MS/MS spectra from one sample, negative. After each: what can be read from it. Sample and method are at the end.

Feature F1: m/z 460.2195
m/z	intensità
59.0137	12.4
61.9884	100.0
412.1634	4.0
Unassigned. CE 27.5.

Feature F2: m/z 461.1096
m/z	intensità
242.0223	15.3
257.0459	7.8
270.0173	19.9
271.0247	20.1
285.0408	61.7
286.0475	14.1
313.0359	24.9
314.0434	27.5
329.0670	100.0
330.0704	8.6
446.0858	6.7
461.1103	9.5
C22H21O11-; most likely C22H22O11 as [M-H]-. No structure assigned. Class: Flavonoids. CE 27.5.
Annotated peaks: 257.0459 C14H9O5- | 285.0408 C15H9O6- | 313.0359 C16H9O7- | 314.0434 C16H10O7-• | 329.0670 C17H13O7- | 461.1103 precursor

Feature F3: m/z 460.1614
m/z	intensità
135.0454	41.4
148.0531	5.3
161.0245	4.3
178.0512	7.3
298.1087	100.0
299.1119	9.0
C23H26NO9-; most likely C23H27NO9 as [M-H]-. No structure assigned. Class: Organooxygen compounds. CE 27.5.
Annotated peaks: 135.0454 C8H7O2- | 161.0245 C9H5O3- | 178.0512 C9H8NO3- | 298.1087 C17H16NO4-

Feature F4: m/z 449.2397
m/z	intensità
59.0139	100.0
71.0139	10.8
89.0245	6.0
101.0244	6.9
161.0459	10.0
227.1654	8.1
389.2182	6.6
The ion is C21H37O10-. CE 27.5.
Annotated peaks: 59.0139 C2H3O2- | 71.0139 C3H3O2- | 89.0245 C3H5O3- | 101.0244 C4H5O3- | 161.0459 C6H9O5- | 227.1654 C13H23O3- | 389.2182 C19H33O8- (loss of C2H4O2)
Chance of each structure for C19H34O8 [M+CH3COO]-: 7-Megastigmene-3,6,9-triol 9-glucoside, CC(C=CC1(O)C(C)CC(O)CC1(C)C)OC1OC(CO)C(O)C(O)C1O, p=0.09 | Rehmaionoside B, CC(O)C=CC1(O)C(C)(C)CCCC1(C)OC1OC(CO)C(O)C(O)C1O, p=0.04 | not listed, p=0.87

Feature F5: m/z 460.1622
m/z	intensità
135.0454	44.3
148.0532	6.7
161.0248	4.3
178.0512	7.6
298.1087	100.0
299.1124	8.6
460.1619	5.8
C23H26NO9-; most likely C23H27NO9 as [M-H]-. No structure assigned. Class: Organooxygen compounds. CE 27.5.
Annotated peaks: 135.0454 C8H7O2- | 161.0248 C9H5O3- | 178.0512 C9H8NO3- | 298.1087 C17H16NO4- | 460.1619 precursor

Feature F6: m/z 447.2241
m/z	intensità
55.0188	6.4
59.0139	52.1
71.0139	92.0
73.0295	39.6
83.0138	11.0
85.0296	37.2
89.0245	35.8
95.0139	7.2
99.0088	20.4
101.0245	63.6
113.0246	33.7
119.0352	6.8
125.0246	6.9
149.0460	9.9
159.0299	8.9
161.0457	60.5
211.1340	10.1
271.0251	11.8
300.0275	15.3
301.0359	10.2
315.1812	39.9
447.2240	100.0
C21H35O10-; most likely C21H36O10 as [M-H]-. No structure assigned. Class: Prenol lipids. CE 27.5.
Annotated peaks: 55.0188 C3H3O- | 59.0139 C2H3O2- | 71.0139 C3H3O2- | 73.0295 C3H5O2- | 83.0138 C4H3O2- | 85.0296 C4H5O2- | 89.0245 C3H5O3- | 95.0139 C5H3O2- | 99.0088 C4H3O3- | 101.0245 C4H5O3- | 113.0246 C5H5O3- | 119.0352 C4H7O4- | 125.0246 C6H5O3- | 149.0460 C5H9O5- | 159.0299 C6H7O5- | 161.0457 C6H9O5- | 211.1340 C12H19O3- | 315.1812 C16H27O6- | 447.2240 precursor

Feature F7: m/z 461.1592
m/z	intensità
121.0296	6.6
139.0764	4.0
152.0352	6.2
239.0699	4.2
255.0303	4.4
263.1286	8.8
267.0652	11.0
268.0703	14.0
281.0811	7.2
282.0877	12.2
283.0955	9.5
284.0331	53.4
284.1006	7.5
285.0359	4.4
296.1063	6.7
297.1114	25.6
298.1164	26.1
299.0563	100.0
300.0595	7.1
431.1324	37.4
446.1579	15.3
No annotation. CE 27.5.

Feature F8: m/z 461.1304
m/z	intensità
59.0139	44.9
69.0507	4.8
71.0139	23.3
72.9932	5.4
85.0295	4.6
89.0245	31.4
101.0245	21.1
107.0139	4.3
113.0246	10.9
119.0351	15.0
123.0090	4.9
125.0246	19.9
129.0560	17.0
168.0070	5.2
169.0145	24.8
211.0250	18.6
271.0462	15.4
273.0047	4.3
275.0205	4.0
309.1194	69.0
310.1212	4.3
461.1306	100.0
The ion is C19H25O13-. CE 27.5.
Annotated peaks: 59.0139 C2H3O2- | 71.0139 C3H3O2- | 72.9932 C2HO3- | 85.0295 C4H5O2- | 89.0245 C3H5O3- | 101.0245 C4H5O3- | 113.0246 C5H5O3- | 119.0351 C4H7O4- | 125.0246 C6H5O3- | 129.0560 C6H9O3- | 169.0145 C7H5O5- | 211.0250 C9H7O6- | 271.0462 C11H11O8- | 309.1194 C12H21O9- | 461.1306 precursor

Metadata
Study organism: Persicaria chinensis
MS platform: Q Exactive
Project: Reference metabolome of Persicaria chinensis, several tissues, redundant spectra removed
